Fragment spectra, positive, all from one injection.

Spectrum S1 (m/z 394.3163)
85.065 29 C5H9O+
85.102 48 C6H13+
87.045 11 C4H7O2+
89.060 100 C4H9O2+
113.096 71 C7H13O+
133.086 57 C6H13O3+
151.096 7 C6H15O4+
177.112 10 C8H17O4+
195.123 85 C8H19O5+
377.326 81
Best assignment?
C20H44NO6+; most likely C20H40O6 as [M+NH4]+. No structure assigned. Confidence 0.96. Retention 649 s.

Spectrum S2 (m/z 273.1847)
85.102 9 C6H13+
87.027 11
135.080 7 C9H11O+
157.101 10 C12H13+
159.117 9 C12H15+
171.117 8 C13H15+
213.164 7 C16H21+ loss of C2H4O2
227.180 7 C17H23+ loss of CH2O2
255.174 56 C18H23O+ loss of H2O
273.185 100 C18H25O2+ precursor
Identity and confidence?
Composition C18H25O2+; not identified further. Confidence 1.00. Retention 634 s.

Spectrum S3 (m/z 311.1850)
81.070 16 C6H9+
95.086 22 C7H11+
109.102 12 C8H13+
121.101 13 C9H13+
135.117 12 C10H15+
153.055 10 C8H9O3+
209.117 100 C12H17O3+
237.112 91 C13H17O4+ loss of C4H10O
255.123 18 C13H19O5+ loss of C4H8
293.248 24
Which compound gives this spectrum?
Composition C17H27O5+; not identified further. Confidence 0.99. Retention 641 s.

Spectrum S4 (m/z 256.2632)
85.102 100 C6H13+
89.060 15
97.101 3
118.867 3
133.086 11
224.796 4
239.150 6
241.118 8
256.263 86 C16H34NO+ precursor
Which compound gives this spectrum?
Composition C16H34NO+; not identified further. Confidence 0.99. Retention 652 s.

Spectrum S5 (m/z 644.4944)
85.102 16 C6H13+
87.045 10 C4H7O2+
89.060 100 C4H9O2+
97.102 7 C7H13+
104.108 10
105.070 8 C8H9+
109.102 7 C8H13+
117.091 9 C6H13O2+
133.086 51 C6H13O3+
177.112 19 C8H17O4+
What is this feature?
C32H70NO11+; most likely C32H66O11 as [M+NH4]+. No structure assigned. Likely class: Organooxygen compounds. Confidence 0.97. Retention 648 s.
Possible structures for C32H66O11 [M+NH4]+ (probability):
  CCCCCCCCCCCCOCCOCCOCCOCCOCCOCCOCCOCCOCCOCCO (0.59)
  CC(C)CC(C)CC(CC(C)C)OCCOCCOCCOCCOCCOCCOCCOCCOCCOCCO (0.03)
  other (0.38)

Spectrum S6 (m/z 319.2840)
81.070 2
83.086 2
85.102 16 C6H13+
89.060 100
95.086 3
97.102 2 C7H13+
107.071 6 C4H11O3+
109.102 2
133.086 19
151.097 32 C6H15O4+
What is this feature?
C18H38O4, [M+H]+: Triethylene Glycol Monododecyl Ether or an isomer (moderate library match). CCCCCCCCCCCCOCCOCCOCCO The spectrum does not place double bonds or branches. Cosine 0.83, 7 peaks. Retention 654 s.

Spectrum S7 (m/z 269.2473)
81.071 25 C6H9+
83.086 27 C6H11+
95.086 46 C7H11+
109.102 100 C8H13+
121.101 25 C9H13+
123.117 76 C9H15+
127.112 24 C8H15O+
135.117 24 C10H15+
137.133 49 C10H17+
149.133 28
What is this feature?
C17H33O2+; most likely C17H32O2 as [M+H]+. No structure assigned. Confidence 0.83. Retention 630 s.

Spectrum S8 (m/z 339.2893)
81.071 27 C6H9+
95.086 54 C7H11+
109.102 100 C8H13+
121.101 31 C9H13+
123.117 48 C9H15+
135.117 24 C10H15+
137.096 28 C9H13O+
149.133 32 C11H17+
151.148 44 C11H19+
321.279 78 C21H37O2+ loss of H2O
Annotation?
Composition C21H39O3+; not identified further. Confidence 0.99. Retention 645 s.

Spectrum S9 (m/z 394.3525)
85.065 13 C5H9O+
85.102 43 C6H13+
89.060 100
113.096 19 C7H13O+
133.086 57
151.097 11 C6H15O4+
177.112 13
195.123 87 C8H19O5+
377.326 78
394.351 12 C21H48NO5+ precursor
Best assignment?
C21H48NO5+; most likely C21H44O5 as [M+NH4]+. No structure assigned. Likely class: Organooxygen compounds. Confidence 0.97. Retention 650 s.
Possible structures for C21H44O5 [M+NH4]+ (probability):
  2-[2-[2-(2-tridecoxyethoxy)ethoxy]ethoxy]ethanol, CCCCCCCCCCCCCOCCOCCOCCOCCO (0.39)
  2-[2-[2-[2-(11-methyldodecoxy)ethoxy]ethoxy]ethoxy]ethanol, CC(C)CCCCCCCCCCOCCOCCOCCOCCO (0.11)
  CCCCCCCCCC(C)CCOCCOCCOCCOCCO (in silico) (0.03)
  other (0.47)

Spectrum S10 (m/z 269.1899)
81.071 4 C6H9+
83.086 3
95.086 6 C7H11+
109.102 4 C8H13+
171.080 51 C12H11O+ loss of C7H14
213.127 99 C15H17O+ loss of C4H8
226.135 6
227.143 68 C16H19O+ loss of C3H6
228.232 17
269.190 100 C19H25O+ precursor
Annotation?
Composition C19H25O+; not identified further. Confidence 0.99. Retention 647 s.
Possible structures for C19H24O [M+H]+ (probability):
  CC1CCCC2(C)C1=CC(=O)c1cc(C(C)C)ccc12 (0.11)
  other (0.89)

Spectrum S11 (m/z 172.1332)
81.070 6 C6H9+ loss of C3H9NO2
83.086 4 C6H11+ loss of C3H7NO2
91.055 4
95.086 7 C7H11+ loss of C2H7NO2
109.102 100 C8H13+ loss of CH5NO2
111.081 4
119.086 7 C9H11+ loss of 2 H2O + NH3
137.096 8 C9H13O+ loss of H2O + NH3
155.107 20 C9H15O2+ loss of NH3
172.134 3 C9H18NO2+ precursor
What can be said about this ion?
C9H18NO2+; most likely C9H14O2 as [M+NH4]+. No structure assigned. Confidence 0.83. Retention 645 s.

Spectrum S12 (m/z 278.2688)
81.070 4 C6H9+
85.102 23 C6H13+
89.060 93
91.055 3
95.086 6 C7H11+
107.071 100 C4H11O3+
163.112 4
219.175 12
233.133 3
261.243 20 C15H33O3+ loss of NH3
Which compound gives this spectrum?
C15H36NO3+; most likely C15H32O3 as [M+NH4]+. No structure assigned. Likely class: Organooxygen compounds. Confidence 0.95. Retention 640 s.
Possible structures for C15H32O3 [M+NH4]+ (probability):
  2-(2-undecoxyethoxy)ethanol, CCCCCCCCCCCOCCOCCO (0.40)
  2-[2-(9-methyldecoxy)ethoxy]ethanol, CC(C)CCCCCCCCOCCOCCO (0.05)
  other (0.55)

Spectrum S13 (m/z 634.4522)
85.102 15 C6H13+
89.060 100 C4H9O2+
109.101 13
121.065 35 C8H9O+
133.086 61 C6H13O3+
135.081 18 C9H11O+
149.096 28 C10H13O+
177.112 15 C8H17O4+
184.073 19
291.232 27 C19H31O2+
Which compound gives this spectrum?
Level 3: C33H60O10 | [M+NH4]+ | Nonoxynol-9 or isomer | CCCCCCCCCc1ccc(OCCOCCOCCOCCOCCOCCOCCOCCOCCO)cc1. (Benzenoids / Phenol ethers). Retention 640 s.

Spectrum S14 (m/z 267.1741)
81.071 14 C6H9+
83.086 8 C6H11+
85.065 6 C5H9O+
95.086 19 C7H11+
97.102 7 C7H13+
98.985 7
109.101 18 C8H13+
123.117 9 C9H15+
135.117 7 C10H15+
267.174 100 C19H23O+ precursor
Annotation?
Tentative composition C19H23O+. Confidence 0.78. Retention 629 s.

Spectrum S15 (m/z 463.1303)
91.058 12 C4H11S+
149.045 10
167.055 16
223.064 57
225.043 52
227.021 12
281.050 12
285.008 11
299.062 100 C16H13NO3S+•
355.070 18 C19H10F3N2O2+
Identity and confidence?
Level 2: C23H25F3N2O5S | [M+H-2H2O]+ | CC1CN(c2ccc(OC(F)(F)F)cc2)CC(C)N1S(=O)(=O)c1cccc2c1CC(C(=O)O)C2. Retention 653 s.

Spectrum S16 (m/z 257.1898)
145.101 8
155.086 8 C12H11+
159.117 7 C12H15+ loss of C6H10O
173.133 25 C13H17+ loss of C5H8O
187.111 7 C13H15O+ loss of C5H10
197.132 17 C15H17+ loss of C3H8O
199.148 7 C15H19+ loss of C3H6O
201.128 17 C14H17O+ loss of C4H8
239.180 15 C18H23+ loss of H2O
257.190 100 C18H25O+ precursor
Identity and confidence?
Composition C18H25O+; not identified further. Confidence 1.00. Retention 642 s.

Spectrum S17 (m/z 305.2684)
85.102 19 C6H13+
89.060 100
97.102 2
107.071 6 C4H11O3+
133.086 18
151.097 34 C6H15O4+
287.237 1
Annotation?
Composition C17H37O4+; not identified further. Likely class: Organooxygen compounds. Confidence 1.00. Retention 639 s.

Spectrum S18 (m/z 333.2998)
83.086 3
85.102 28 C6H13+
89.060 100
95.086 2
97.102 3
99.117 2
107.071 3
117.091 3
133.086 18
151.097 30 C6H15O4+
What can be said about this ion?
Composition C19H41O4+; not identified further. Likely class: Organooxygen compounds. Confidence 1.00. Retention 666 s.

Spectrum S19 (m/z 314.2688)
81.071 2
90.056 100 C3H8NO2+
95.086 6 C7H11+
104.071 3
109.102 4
119.086 2
132.102 50 C6H14NO2+
190.123 2
254.212 6 C15H28NO2+ loss of C3H8O
272.223 3
Best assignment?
C18H36NO3+; most likely C18H35NO3 as [M+H]+. No structure assigned. Likely class: Carboxylic acids and derivatives. Confidence 0.96. Retention 658 s.

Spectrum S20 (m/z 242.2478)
80.044 1
85.102 14 C6H13+
93.982 2
95.087 1 C7H11+
115.963 2
130.123 2 C7H16NO+
130.159 10 C8H20N+
186.137 1
186.185 3 C11H24NO+ loss of C4H8
242.248 100 C15H32NO+ precursor
Annotation?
C15H32NO+; most likely C15H31NO as [M+H]+. No structure assigned. Confidence 0.94. Retention 646 s.

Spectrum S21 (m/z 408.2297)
105.034 1
251.047 100 C12H12O4P+
321.125 54 C17H22O4P+ loss of C5H13N
391.203 66 C22H32O4P+ loss of NH3
What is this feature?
C22H35NO4P+; most likely C22H31O4P as [M+NH4]+. No structure assigned. Likely class: Organic phosphoric acids and derivatives. Confidence 0.94. Retention 626 s.

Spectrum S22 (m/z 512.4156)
85.102 14 C6H13+
87.045 5 C4H7O2+
89.060 100 C4H9O2+
97.102 4 C7H13+
117.091 6 C6H13O2+
133.086 58 C6H13O3+
177.112 13 C8H17O4+
257.247 7
327.202 9 C14H31O8+
495.389 11
Best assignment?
Level 3: related to the [M+NH4]+ ion of Polidocanol, CCCCCCCCCCCCOCCOCCOCCOCCOCCOCCOCCOCCOCCO, with -C4H8O2 (-88.0524 Da). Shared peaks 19, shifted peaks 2. So [M+NH4]+ of C26H54O8. The scaffold is a hypothesis. Retention 651 s.

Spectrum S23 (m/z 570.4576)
83.086 8 C6H11+
85.102 13 C6H13+
89.060 87 C4H9O2+
90.056 100
97.102 9 C7H13+
133.086 50 C6H13O3+
177.112 14 C8H17O4+
298.237 8
312.253 9
326.269 29
What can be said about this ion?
Composition C29H64NO9+; not identified further. Likely class: Organooxygen compounds. Confidence 0.98. Retention 663 s.

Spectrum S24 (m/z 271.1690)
81.071 29 C6H9+
95.086 38 C7H11+
109.102 26 C8H13+
123.117 16 C9H15+
133.101 19 C10H13+
183.117 15 C14H15+ loss of C4H8O2
211.148 14 C16H19+ loss of C2H4O2
225.164 25 C17H21+ loss of CH2O2
253.159 13 C18H21O+ loss of H2O
271.169 100 C18H23O2+ precursor
Which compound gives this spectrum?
Composition C18H23O2+; not identified further. Confidence 0.99. Retention 628 s.

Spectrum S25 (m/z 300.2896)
81.071 14 C6H9+
85.102 12 C6H13+
89.060 22
95.086 24 C7H11+
103.039 45
109.102 12 C8H13+
133.087 13
282.278 30
283.263 100 C18H35O2+ loss of NH3
300.290 89 C18H38NO2+ precursor
Annotation?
Composition C18H38NO2+; not identified further. Likely class: Organonitrogen compounds. Confidence 1.00. Retention 657 s.

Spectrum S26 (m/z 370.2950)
85.102 21 C6H13+
89.060 27
93.070 12 C7H9+
121.065 80 C8H9O+
133.086 20
139.075 9 C8H11O2+
147.081 5 C10H11O+
165.091 60 C10H13O2+
227.128 100 C12H19O4+
353.305 6
Which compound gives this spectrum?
C21H40NO4+; most likely C21H36O4 as [M+NH4]+. No structure assigned. Likely class: Phenol ethers. Confidence 0.99. Retention 642 s.
Possible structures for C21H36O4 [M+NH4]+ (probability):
  CCCCCCC(C)(C)c1ccc(OCCOCCOCCO)cc1 (0.29)
  other (0.71)

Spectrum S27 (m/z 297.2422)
81.070 30 C6H9+
95.050 21 C6H7O+
95.086 39 C7H11+
97.065 17 C6H9O+
107.086 17 C8H11+
109.102 22 C8H13+
121.101 34 C9H13+
135.117 26 C10H15+
261.221 25 C18H29O+ loss of 2 H2O
279.232 100 C18H31O2+ loss of H2O
Identity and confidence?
Composition C18H33O3+; not identified further. Confidence 1.00. Retention 631 s.

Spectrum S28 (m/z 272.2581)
81.070 15 C6H9+
83.086 7 C6H11+
85.102 14 C6H13+
95.086 29 C7H11+
109.102 15 C8H13+
123.117 9 C9H15+
240.233 7
254.247 27
255.232 98 C16H31O2+ loss of NH3
272.258 100 C16H34NO2+ precursor
Annotation?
[M+H]+ of C16H33NO2. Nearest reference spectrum Myristoyl Ethanolamide, CCCCCCCCCCCCCC(=O)NCCO; the fit is partial, so an isomer is as likely. The spectrum does not place double bonds or branches. (Organonitrogen compounds). Retention 628 s.

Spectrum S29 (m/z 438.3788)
82.066 6
85.102 27 C6H13+
89.060 100
133.086 63
151.097 7 C6H15O4+
164.107 10 C10H14NO+
177.112 15
210.081 13
239.149 47 C10H23O6+
421.353 39 C23H49O6+ loss of NH3
Annotation?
C23H52NO6+; most likely C23H48O6 as [M+NH4]+. No structure assigned. Likely class: Organooxygen compounds. Confidence 0.97. Retention 652 s.
Possible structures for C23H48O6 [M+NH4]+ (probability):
  2-[2-[2-[2-(2-tridecoxyethoxy)ethoxy]ethoxy]ethoxy]ethanol, CCCCCCCCCCCCCOCCOCCOCCOCCOCCO (0.30)
  other (0.70)

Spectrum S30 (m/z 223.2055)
83.086 4 C6H11+
95.086 4 C7H11+
97.065 4 C6H9O+
107.086 5 C8H11+
109.102 4 C8H13+
125.096 15 C8H13O+ loss of C7H14
149.024 4
153.128 7 C10H17O+ loss of C5H10
167.143 4 C11H19O+ loss of C4H8
223.206 100 C15H27O+ precursor
Annotation?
C15H27O+; most likely C15H26O as [M+H]+. No structure assigned. Confidence 0.94. Retention 651 s.

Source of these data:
Source given for the study: environmental samples
Instrument: Q Exactive
Preparation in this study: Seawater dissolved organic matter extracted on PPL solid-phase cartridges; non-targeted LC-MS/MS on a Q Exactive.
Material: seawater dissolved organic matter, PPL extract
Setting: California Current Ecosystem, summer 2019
Extract: PPL solid-phase extraction
Project: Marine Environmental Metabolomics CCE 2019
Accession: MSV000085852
